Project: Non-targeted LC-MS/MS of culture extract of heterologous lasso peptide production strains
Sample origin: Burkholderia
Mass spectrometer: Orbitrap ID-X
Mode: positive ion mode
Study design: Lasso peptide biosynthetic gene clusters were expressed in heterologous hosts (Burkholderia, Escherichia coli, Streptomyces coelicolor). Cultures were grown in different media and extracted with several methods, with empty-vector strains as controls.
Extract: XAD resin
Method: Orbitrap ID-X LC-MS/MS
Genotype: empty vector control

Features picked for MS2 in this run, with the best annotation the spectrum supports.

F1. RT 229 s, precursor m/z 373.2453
{mz:86.0961; rel:999; ann:C5H12N+ | mz:143.1176; rel:191; ann:C7H15N2O+ | mz:242.1501; rel:110; ann:C11H20N3O3+ | mz:203.1390; rel:87; ann:C9H19N2O3+ | mz:131.1176; rel:81; ann:C6H15N2O+ | mz:187.0865; rel:69; ann:C11H11N2O+ | mz:116.0703; rel:69; ann:C5H10NO2+ | mz:99.0550; rel:59; ann:C4H7N2O+ | mz:72.0805; rel:56; ann:C4H10N+ | mz:70.0648; rel:51; ann:C4H8N+}
Likely formula C17H32N4O5 ([M+H]+, ion C17H33N4O5+). Estimated probability 0.91.

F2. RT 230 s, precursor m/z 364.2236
{mz:120.0807; rel:999; ann:C8H10N+ | mz:72.0807; rel:533; ann:C4H10N+ | mz:219.1496; rel:259; ann:C13H19N2O+ | mz:70.0651; rel:145; ann:C4H8N+ | mz:265.1552; rel:69; ann:C14H21N2O3+ loss of C5H9NO | mz:71.0684; rel:43 | mz:169.1336; rel:41; ann:C9H17N2O+}
The ion is C19H30N3O4+. Likely class: Polypeptides. Estimated probability 1.00.

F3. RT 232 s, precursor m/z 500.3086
{mz:183.1493; rel:999; ann:C10H19N2O+ | mz:70.0652; rel:762; ann:C4H8N+ | mz:72.0808; rel:488; ann:C4H10N+ | mz:214.1190; rel:306; ann:C9H16N3O3+ | mz:211.1443; rel:277; ann:C11H19N2O2+ | mz:86.0965; rel:221; ann:C5H12N+ | mz:199.1443; rel:182; ann:C10H19N2O2+ | mz:171.1494; rel:181; ann:C9H19N2O+ | mz:268.1660; rel:171; ann:C13H22N3O3+ | mz:272.1608; rel:121; ann:C12H22N3O4+ | mz:500.3068; rel:105; ann:precursor | mz:185.1650; rel:97; ann:C10H21N2O+ | mz:187.1443; rel:94; ann:C9H19N2O2+ | mz:298.2129; rel:86; ann:C15H28N3O3+ | mz:186.1238; rel:83; ann:C8H16N3O2+ | mz:197.0922; rel:81; ann:C9H13N2O3+ | mz:369.2129; rel:77; ann:C17H29N4O5+ | mz:215.1393; rel:77; ann:C10H19N2O3+ | mz:189.1235; rel:58; ann:C8H17N2O3+ | mz:132.1019; rel:57; ann:C6H14NO2+ | mz:213.1598; rel:57; ann:C11H21N2O2+ | mz:159.0766; rel:56; ann:C6H11N2O3+ | mz:288.1927; rel:56; ann:C13H26N3O4+ | mz:312.1920; rel:54; ann:C15H26N3O4+ | mz:131.0816; rel:48; ann:C5H11N2O2+ | mz:290.1715; rel:47; ann:C12H24N3O5+ | mz:169.0973; rel:45; ann:C8H13N2O2+}
The ion is C23H42N5O7+. Estimated probability 0.90.

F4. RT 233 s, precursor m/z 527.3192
{mz:357.2140; rel:999; ann:C16H29N4O5+ | mz:226.1192; rel:910; ann:C10H16N3O3+ | mz:101.0710; rel:409; ann:C4H9N2O+ | mz:115.0866; rel:334; ann:C5H11N2O+ | mz:243.1349; rel:247 | mz:84.0444; rel:238; ann:C4H6NO+ | mz:414.2362; rel:236 | mz:242.1506; rel:228; ann:C11H20N3O3+ | mz:127.0867; rel:218; ann:C6H11N2O+ | mz:396.2256; rel:210 | mz:283.1410; rel:188; ann:C12H19N4O4+ | mz:527.3189; rel:174; ann:precursor | mz:340.1875; rel:172; ann:C16H26N3O5+ | mz:198.1240; rel:167; ann:C9H16N3O2+ | mz:155.0816; rel:144; ann:C7H11N2O2+ | mz:86.0964; rel:134; ann:C5H12N+ | mz:260.1612; rel:120; ann:C11H22N3O4+ | mz:285.1930; rel:91; ann:C13H25N4O3+ | mz:244.1297; rel:91; ann:C10H18N3O4+ | mz:368.2301; rel:83; ann:C17H30N5O4+ | mz:172.1084; rel:76; ann:C7H14N3O2+ | mz:197.1289; rel:75; ann:C10H17N2O2+ | mz:183.1496; rel:54; ann:C10H19N2O+ | mz:351.2034; rel:48; ann:C17H27N4O4+ | mz:129.0659; rel:45; ann:C5H9N2O2+}
Likely formula C24H42N6O7 ([M+H]+, ion C24H43N6O7+). Likely class: Polypeptides. Estimated probability 1.00.

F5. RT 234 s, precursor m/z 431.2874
{mz:72.0807; rel:999; ann:C4H10N+ | mz:173.1287; rel:331; ann:C8H17N2O2+ | mz:231.1709; rel:246; ann:C11H23N2O3+ | mz:183.1131; rel:236; ann:C9H15N2O2+ | mz:201.1237; rel:157; ann:C9H17N2O3+ | mz:282.1820; rel:119; ann:C14H24N3O3+ | mz:128.1070; rel:99; ann:C7H14NO+ | mz:297.0814; rel:65 | mz:86.0964; rel:52; ann:C5H12N+}
Likely formula C20H38N4O6 ([M+H]+, ion C20H39N4O6+). Estimated probability 0.94.

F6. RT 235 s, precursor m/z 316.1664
{mz:157.0760; rel:999; ann:C10H9N2+ | mz:130.0652; rel:227; ann:C9H8N+ | mz:185.0710; rel:176; ann:C11H9N2O+ | mz:86.0964; rel:160; ann:C5H12N+ | mz:316.1656; rel:86; ann:precursor | mz:159.0917; rel:63; ann:C10H11N2+ | mz:157.1334; rel:47; ann:C8H17N2O+ | mz:144.0807; rel:42; ann:C10H10N+}
The ion is C17H22N3O3+. Estimated probability 1.00.

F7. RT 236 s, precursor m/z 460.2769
{mz:86.0964; rel:999; ann:C5H12N+ | mz:216.0980; rel:395; ann:C8H14N3O4+ | mz:188.1030; rel:363; ann:C7H14N3O3+ | mz:198.0874; rel:360; ann:C8H12N3O3+ | mz:245.1862; rel:266; ann:C12H25N2O3+ | mz:311.1715; rel:187; ann:C14H23N4O4+ | mz:171.0766; rel:182; ann:C7H11N2O3+ | mz:143.0815; rel:165; ann:C6H11N2O2+ | mz:74.0601; rel:157; ann:C3H8NO+ | mz:187.1442; rel:143; ann:C9H19N2O2+ | mz:329.1820; rel:119; ann:C14H25N4O5+ | mz:283.1767; rel:111; ann:C13H23N4O3+ | mz:170.0925; rel:74; ann:C7H12N3O2+ | mz:126.0550; rel:72; ann:C6H8NO2+ | mz:197.1285; rel:71; ann:C10H17N2O2+ | mz:129.0659; rel:70; ann:C5H9N2O2+ | mz:87.0553; rel:66; ann:C3H7N2O+ | mz:199.0714; rel:57; ann:C8H11N2O4+ | mz:111.0553; rel:55; ann:C5H7N2O+ | mz:153.0658; rel:54; ann:C7H9N2O2+ | mz:84.0444; rel:53; ann:C4H6NO+ | mz:215.1391; rel:49; ann:C10H19N2O3+ | mz:252.1344; rel:45; ann:C12H18N3O3+ | mz:132.1019; rel:44; ann:C6H14NO2+}
Likely formula C20H37N5O7 ([M+H]+, ion C20H38N5O7+). Estimated probability 0.99.

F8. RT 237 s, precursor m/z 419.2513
{mz:173.1287; rel:999; ann:C8H17N2O2+ | mz:219.1345; rel:367; ann:C9H19N2O4+ | mz:86.0964; rel:281; ann:C5H12N+ | mz:127.0866; rel:187; ann:C6H11N2O+ | mz:155.0816; rel:167; ann:C7H11N2O2+ | mz:70.0651; rel:164; ann:C4H8N+ | mz:201.1237; rel:152; ann:C9H17N2O3+ | mz:132.1019; rel:146; ann:C6H14NO2+ | mz:159.0918; rel:130; ann:C10H11N2+ | mz:272.1765; rel:103; ann:C16H22N3O+ | mz:72.0807; rel:81; ann:C4H10N+ | mz:255.1497; rel:75; ann:C16H19N2O+ | mz:130.0652; rel:60; ann:C9H8N+ | mz:170.0604; rel:56; ann:C11H8NO+ | mz:200.1437; rel:53; ann:C14H18N+ | mz:87.0552; rel:52; ann:C3H7N2O+ | mz:187.0869; rel:47; ann:C11H11N2O+ | mz:128.1070; rel:46; ann:C7H14NO+}
Likely formula C18H34N4O7 ([M+H]+, ion C18H35N4O7+). Likely class: Polypeptides. Estimated probability 0.90.
Candidates for C18H34N4O7 [M+H]+, with the chance of each: CC(C)CC(NC(=O)C(CO)NC(=O)C(CC(C)C)NC(=O)C(N)CO)C(=O)O (in silico) 0.04 | CCC(C)C(NC(=O)C(N)CO)C(=O)NC(CO)C(=O)NC(CC(C)C)C(=O)O (in silico) 0.03 | CCC(C)C(NC(=O)C(CO)NC(=O)C(NC(=O)C(N)CO)C(C)CC)C(=O)O (in silico) 0.03 | none of these 0.90

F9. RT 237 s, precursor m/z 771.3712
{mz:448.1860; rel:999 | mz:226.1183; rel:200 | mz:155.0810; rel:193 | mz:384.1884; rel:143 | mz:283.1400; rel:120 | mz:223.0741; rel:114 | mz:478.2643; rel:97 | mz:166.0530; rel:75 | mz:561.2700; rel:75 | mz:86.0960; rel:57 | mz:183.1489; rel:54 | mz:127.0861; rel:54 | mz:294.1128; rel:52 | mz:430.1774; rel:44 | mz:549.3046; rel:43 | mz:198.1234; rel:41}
Not annotated.

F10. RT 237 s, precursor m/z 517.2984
{mz:255.1088; rel:999; ann:C10H15N4O4+ | mz:273.1196; rel:880; ann:C10H17N4O5+ | mz:172.0717; rel:469; ann:C6H10N3O3+ | mz:187.1442; rel:441; ann:C9H19N2O2+ | mz:368.1928; rel:398; ann:C16H26N5O5+ | mz:86.0964; rel:369; ann:C5H12N+ | mz:227.1140; rel:274; ann:C9H15N4O3+ | mz:238.0825; rel:259; ann:C10H12N3O4+ | mz:340.1978; rel:245 | mz:155.0451; rel:224; ann:C6H7N2O3+ | mz:74.0600; rel:207; ann:C3H8NO+ | mz:215.1392; rel:197; ann:C10H19N2O3+ | mz:245.1861; rel:188; ann:C12H25N2O3+ | mz:386.2036; rel:181; ann:C16H28N5O6+ | mz:127.0501; rel:158; ann:C5H7N2O2+ | mz:323.1712; rel:148 | mz:341.1819; rel:132; ann:C15H25N4O5+ | mz:358.2082; rel:124; ann:C15H28N5O5+ | mz:256.0927; rel:108; ann:C10H14N3O5+ | mz:169.1336; rel:106; ann:C9H17N2O+ | mz:197.1284; rel:97; ann:C10H17N2O2+ | mz:84.0444; rel:96; ann:C4H6NO+ | mz:245.1246; rel:93; ann:C9H17N4O4+ | mz:350.1819; rel:88; ann:C15H28NO8+ | mz:210.0874; rel:82; ann:C9H12N3O3+ | mz:297.1563; rel:73; ann:C13H21N4O4+ | mz:328.2230; rel:72; ann:C16H30N3O4+ | mz:228.0980; rel:65; ann:C9H14N3O4+ | mz:229.0932; rel:57; ann:C8H13N4O4+ | mz:237.0983; rel:53; ann:C10H13N4O3+ | mz:499.2856; rel:49 | mz:346.2338; rel:47; ann:C16H32N3O5+ | mz:369.1767; rel:46; ann:C16H25N4O6+ | mz:221.0558; rel:45; ann:C10H9N2O4+ | mz:212.0665; rel:44; ann:C8H10N3O4+ | mz:211.0824; rel:42; ann:C8H11N4O3+}
Likely formula C22H40N6O8 ([M+H]+, ion C22H41N6O8+). Estimated probability 0.99.

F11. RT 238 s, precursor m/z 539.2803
{mz:426.1985; rel:999; ann:C18H28N5O7+ | mz:539.2823; rel:979; ann:precursor | mz:313.1134; rel:666 | mz:136.0758; rel:410; ann:C8H10NO+ | mz:72.0807; rel:396; ann:C4H10N+ | mz:86.0963; rel:387; ann:C5H12N+ | mz:155.0820; rel:217; ann:C7H11N2O2+ | mz:127.0868; rel:198; ann:C6H11N2O+ | mz:295.1024; rel:196; ann:C10H16N4NaO5+ | mz:424.2582; rel:181 | mz:267.1079; rel:160; ann:C10H19O8+ | mz:380.1921; rel:149 | mz:382.1736; rel:143 | mz:159.1131; rel:135; ann:C7H15N2O2+ | mz:396.2632; rel:135 | mz:226.1555; rel:128; ann:C11H20N3O2+ | mz:254.1513; rel:127; ann:C15H21NNaO+ | mz:86.0602; rel:116; ann:C4H8NO+ | mz:169.1339; rel:114; ann:C9H17N2O+ | mz:120.0805; rel:112; ann:C8H10N+ | mz:110.0714; rel:111; ann:C5H8N3+ | mz:212.0649; rel:111; ann:C6H11N3NaO4+ | mz:116.0705; rel:102; ann:C5H10NO2+ | mz:84.0806; rel:95; ann:C5H10N+ | mz:124.0868; rel:93; ann:C6H10N3+ | mz:194.0538; rel:89; ann:C6H9N3NaO3+ | mz:408.1860; rel:77; ann:C16H27N5NaO6+ | mz:177.0276; rel:77; ann:C6H6N2NaO3+ | mz:115.0865; rel:75; ann:C5H11N2O+ | mz:143.1176; rel:70; ann:C7H15N2O+ | mz:311.1769; rel:70 | mz:193.0992; rel:70 | mz:244.1306; rel:70; ann:C13H19NNaO2+ | mz:368.2170; rel:68 | mz:123.0788; rel:68; ann:C6H12NaO+ | mz:98.0599; rel:66; ann:C5H8NO+}
Likely formula C22H40N6O8 ([M+Na]+, ion C22H40N6NaO8+). Another ion of the same compound would help confirm this. Estimated probability 0.93.

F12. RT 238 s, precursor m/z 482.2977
{mz:70.0652; rel:999; ann:C4H8N+ | mz:286.1768; rel:694; ann:C13H24N3O4+ | mz:169.1337; rel:659; ann:C9H17N2O+ | mz:254.1503; rel:657; ann:C12H20N3O3+ | mz:339.2393; rel:374; ann:C17H31N4O3+ | mz:367.2343; rel:290; ann:C18H31N4O4+ | mz:197.1287; rel:232; ann:C10H17N2O2+ | mz:116.0707; rel:231; ann:C5H10NO2+ | mz:155.0816; rel:156; ann:C7H11N2O2+ | mz:268.1662; rel:127; ann:C13H22N3O3+ | mz:183.1495; rel:92; ann:C10H19N2O+ | mz:86.0964; rel:75; ann:C5H12N+ | mz:72.0808; rel:50; ann:C4H10N+ | mz:211.1445; rel:45; ann:C11H19N2O2+ | mz:482.2960; rel:40; ann:precursor | mz:127.0867; rel:40; ann:C6H11N2O+}
Likely formula C23H39N5O6 ([M+H]+, ion C23H40N5O6+). Likely class: Polypeptides. Estimated probability 0.96.

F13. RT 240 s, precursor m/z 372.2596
{mz:89.0603; rel:999; ann:C4H9O2+ | mz:133.0870; rel:456 | mz:170.0616; rel:145 | mz:86.0970; rel:75 | mz:87.0446; rel:72; ann:C4H7O2+ | mz:177.1138; rel:54}
Likely formula C16H34O8 ([M+NH4]+, ion C16H38NO8+). Likely class: Organooxygen compounds. Estimated probability 0.97.
Candidates for C16H34O8 [M+NH4]+, with the chance of each: COCCOCCOCCOCCOCCOCCOCCOC 0.08 | CC(O)COC(C)COCCOCCOCCOCCOCCO (in silico) 0.06 | OCCCOCCOCCOCCOCCOCCOCCCO 0.04 | none of these 0.82

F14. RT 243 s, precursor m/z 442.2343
{mz:120.0807; rel:999; ann:C8H10N+ | mz:86.0964; rel:845; ann:C5H12N+ | mz:233.1649; rel:571; ann:C14H21N2O+ | mz:329.1494; rel:103; ann:C18H21N2O4+ | mz:261.1598; rel:100; ann:C15H21N2O2+ | mz:182.0813; rel:76; ann:C9H12NO3+ | mz:136.0757; rel:50; ann:C8H10NO+ | mz:69.0699; rel:49; ann:C5H9+}
The ion is C24H32N3O5+. Estimated probability 1.00.

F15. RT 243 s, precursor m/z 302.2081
{mz:86.0963; rel:999; ann:C5H12N+ | mz:143.1181; rel:511; ann:C7H15N2O+ | mz:145.0844; rel:147 | mz:144.0809; rel:107; ann:C10H10N+ | mz:70.0650; rel:79; ann:C4H8N+ | mz:132.1019; rel:68; ann:C6H14NO2+ | mz:130.0652; rel:59; ann:C9H8N+ | mz:171.0637; rel:48 | mz:131.0687; rel:47}
Likely formula C14H27N3O4 ([M+H]+, ion C14H28N3O4+). Estimated probability 0.97.
Candidates for C14H27N3O4 [M+H]+, with the chance of each: CC(C)CC(N)C(=O)NCC(=O)NC(CC(C)C)C(=O)O 0.13 | Leu-Gly-Ile, CCC(C)C(NC(=O)CNC(=O)C(N)CC(C)C)C(=O)O 0.08 | Ile-Gly-Leu, CCC(C)C(N)C(=O)NCC(=O)NC(CC(C)C)C(=O)O 0.07 | Ile-Gly-Ile, CCC(C)C(N)C(=O)NCC(=O)NC(C(=O)O)C(C)CC 0.05 | none of these 0.67

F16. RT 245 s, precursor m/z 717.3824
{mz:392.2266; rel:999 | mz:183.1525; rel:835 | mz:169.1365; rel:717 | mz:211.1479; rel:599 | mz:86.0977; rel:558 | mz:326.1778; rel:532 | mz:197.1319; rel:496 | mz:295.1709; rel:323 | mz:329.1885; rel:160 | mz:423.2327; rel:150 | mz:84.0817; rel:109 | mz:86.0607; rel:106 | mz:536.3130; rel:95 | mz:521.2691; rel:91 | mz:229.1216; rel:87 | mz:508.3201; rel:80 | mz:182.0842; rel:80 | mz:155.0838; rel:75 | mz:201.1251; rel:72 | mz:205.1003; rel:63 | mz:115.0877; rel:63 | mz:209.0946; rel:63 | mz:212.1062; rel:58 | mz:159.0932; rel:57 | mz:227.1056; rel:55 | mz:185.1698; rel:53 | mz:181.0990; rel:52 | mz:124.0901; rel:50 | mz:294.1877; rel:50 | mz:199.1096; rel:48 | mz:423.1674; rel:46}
Unassigned.

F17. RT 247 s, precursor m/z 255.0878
{mz:128.0455; rel:999; ann:C4H6N3O2+ | mz:110.0349; rel:482; ann:C4H4N3O+ | mz:144.0445; rel:289; ann:C9H6NO+ | mz:84.0555; rel:97; ann:C3H6N3+}
The ion is C13H11N4O2+. Likely class: Indoles and derivatives. Estimated probability 0.99.

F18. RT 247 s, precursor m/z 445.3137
{mz:86.0964; rel:999; ann:C5H12N+ | mz:99.0916; rel:702; ann:C5H11N2+ | mz:427.3026; rel:288; ann:C20H39N6O4+ loss of H2O | mz:409.2921; rel:241; ann:C20H37N6O3+ loss of 2 H2O | mz:367.2702; rel:140; ann:C19H35N4O3+ loss of CH6N2O2 | mz:212.1759; rel:140; ann:C11H22N3O+ | mz:100.0756; rel:121; ann:C5H10NO+ | mz:142.0975; rel:112; ann:C6H12N3O+ | mz:141.1135; rel:111; ann:C6H13N4+ | mz:195.1492; rel:99; ann:C11H19N2O+ | mz:70.0651; rel:94; ann:C4H8N+ | mz:128.1069; rel:63; ann:C7H14NO+ | mz:237.1711; rel:60; ann:C12H21N4O+ | mz:82.0651; rel:60; ann:C5H8N+ | mz:183.1492; rel:56; ann:C10H19N2O+ | mz:98.0838; rel:51 | mz:445.3124; rel:46; ann:precursor}
Likely formula C20H40N6O5 ([M+H]+, ion C20H41N6O5+). Likely class: Carboxylic acids and derivatives. Estimated probability 0.98.
